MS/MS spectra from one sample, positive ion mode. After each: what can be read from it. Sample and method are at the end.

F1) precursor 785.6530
43.0174 [4] "C2H3O+"; 60.0821 [5]; 86.0960 [3]; 124.9989 [8]; 184.0727 [100] "C5H15NO4P+"; 185.0758 [4]; 560.9904 [2]; 785.6459 [18] "C45H90N2O6P+ (precursor)"
Annotation: Level 3: SM 40:2;O2 | C45H89N2O6P | [M+H]+. tR 165 s.

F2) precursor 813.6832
86.0951 [2]; 184.0725 [100] "C5H15NO4P+"; 185.0768 [8]; 612.5912 [2]; 813.6865 [42] "C47H94N2O6P+ (precursor)"
Annotation: Fragments are those of a sphingomyelin. Mass fits SM 42:2;O2, C47H93N2O6P, as [M+H]+. tR 171 s.

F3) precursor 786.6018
86.0595 [2]; 184.0726 [100] "C5H15NO4P+"; 185.0767 [6]; 786.6039 [40] "C44H85NO8P+ (precursor)"
Annotation: phosphatidylcholine; PC 36:2; C44H84NO8P; [M+H]+. tR 173 s.

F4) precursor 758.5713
110.1021 [3]; 124.9994 [2]; 184.0725 [100] "C5H15NO4P+"; 185.0785 [5]; 758.5701 [68] "C42H81NO8P+ (precursor)"
Annotation: Level 3: PC 34:2 | C42H80NO8P | [M+H]+. Only the total of carbons and double bonds is known. tR 183 s.

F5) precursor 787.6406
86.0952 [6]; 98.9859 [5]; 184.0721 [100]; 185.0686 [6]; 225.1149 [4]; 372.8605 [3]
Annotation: No confident match or formula. tR 199 s.

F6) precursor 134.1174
45.0348 [13]; 46.0366 [3]; 64.9271 [17]; 65.0374 [4]; 72.0805 [6] "C4H10N+ (loss of C2H6O2)"; 77.0381 [9]; 86.0961 [100] "C5H12N+ (loss of CH4O2)"; 89.0601 [10] "C4H9O2+ (loss of C2H7N)"; 105.9528 [7]; 107.0594 [30]; 116.1057 [9]
Annotation: Ion C6H16NO2+, likely [M+H]+ of C6H15NO2; structure open. Estimated probability 0.93. tR 200 s.

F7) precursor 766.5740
86.0942 [3]; 124.9985 [3]; 184.0720 [100] "C5H15NO4P+"; 766.5714 [73] "C44H81NO7P+ (precursor)"
Annotation: Lipid: PC O-36:5 (C44H80NO7P, [M+H]+). Only the total of carbons and double bonds is known. tR 206 s.

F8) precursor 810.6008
86.0966 [3] "C5H12N+"; 124.9993 [2]; 184.0728 [66] "C5H15NO4P+"; 185.0754 [3]; 810.5994 [100] "C46H85NO8P+ (precursor)"
Annotation: phosphatidylcholine; PC 38:4; C46H84NO8P; [M+H]+. tR 210 s.

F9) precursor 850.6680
59.0611 [2]; 184.0729 [95] "C5H15NO4P+"; 185.0748 [9]; 562.4205 [4]; 792.5812 [5]; 850.6678 [100] "C50H93NO7P+ (precursor)"
Annotation: ether phosphatidylcholine; PC O-42:5; C50H92NO7P; [M+H]+. tR 211 s.

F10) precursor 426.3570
45.0450 [3]; 57.0337 [2]; 58.0659 [4]; 60.0813 [20] "C3H10N+"; 71.0855 [5] "C5H11+"; 85.0284 [96] "C4H5O2+"; 86.0316 [4]; 95.0850 [3]; 97.1009 [2]; 100.1108 [2]; 111.0785 [2]; 125.1312 [2]; 144.1021 [2]; 223.2402 [2]; 247.2368 [3]; 283.1819 [2]; 297.2050 [3]; 367.2821 [6] "C22H39O4+ (loss of C3H9N)"; 426.3568 [100] "C25H48NO4+ (precursor)"
Annotation: Fragments are those of a acylcarnitine. Mass fits CAR 18:1, C25H47NO4, as [M+H]+. The chain is known only by its carbons and double bonds. tR 211 s.

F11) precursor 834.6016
184.0727 [82] "C5H15NO4P+"; 185.0761 [2]; 834.6001 [100] "C48H85NO8P+ (precursor)"
Annotation: Lipid PC 40:6 (C48H84NO8P, [M+H]+); chains and positions are not fixed. Estimated probability 0.98. tR 220 s.

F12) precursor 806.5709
184.0726 [95] "C5H15NO4P+"; 806.5691 [100] "C46H81NO8P+ (precursor)"
Annotation: Lipid PC 38:6 (C46H80NO8P, [M+H]+); chains and positions are not fixed. Estimated probability 0.94. tR 221 s.

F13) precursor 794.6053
184.0729 [100] "C5H15NO4P+"; 185.0757 [2]; 794.6056 [98] "C46H85NO7P+ (precursor)"
Annotation: Ion C46H85NO7P+, likely [M+H]+ of C46H84NO7P; structure open. Likely class: Glycerophospholipids. Estimated probability 0.96. tR 221 s.

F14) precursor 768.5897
86.0965 [3]; 184.0728 [100] "C5H15NO4P+"; 185.0757 [3]; 768.5884 [85] "C44H83NO7P+ (precursor)"
Annotation: Lipid PC O-36:4 (C44H82NO7P, [M+H]+); chains and positions are not fixed. Estimated probability 0.93. tR 223 s.

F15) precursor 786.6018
184.0730 [93] "C5H15NO4P+"; 185.0756 [4]; 786.6003 [100] "C44H85NO8P+ (precursor)"
Annotation: Composition C44H85NO8P+; not identified further. Likely class: Glycerophospholipids. Estimated probability 1.00. tR 230 s.

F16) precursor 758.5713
184.0727 [100] "C5H15NO4P+"; 758.5690 [75] "C42H81NO8P+ (precursor)"
Annotation: Ion C42H81NO8P+, likely [M+H]+ of C42H80NO8P; structure open. Likely class: Glycerophospholipids. Estimated probability 0.94. tR 232 s.

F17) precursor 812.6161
86.0968 [2]; 184.0731 [75] "C5H15NO4P+"; 185.0764 [4]; 812.6165 [100] "C46H87NO8P+ (precursor)"
Annotation: Fragments are those of a phosphatidylcholine. Mass fits PC 38:3, C46H86NO8P, as [M+H]+. tR 234 s.

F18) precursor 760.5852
184.0732 [100] "C5H15NO4P+"; 185.0760 [6]; 760.5851 [93] "C42H83NO8P+ (precursor)"
Annotation: Ion C42H83NO8P+, likely [M+H]+ of C42H82NO8P; structure open. Likely class: Glycerophospholipids. Estimated probability 0.98. tR 241 s.

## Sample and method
Source: Homo sapiens
Instrument: 6545 Q-TOF LC/MS
Study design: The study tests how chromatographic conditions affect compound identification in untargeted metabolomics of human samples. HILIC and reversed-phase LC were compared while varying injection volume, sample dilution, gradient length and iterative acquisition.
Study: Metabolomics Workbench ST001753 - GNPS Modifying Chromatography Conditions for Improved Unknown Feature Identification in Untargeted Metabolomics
Tags: GNPS
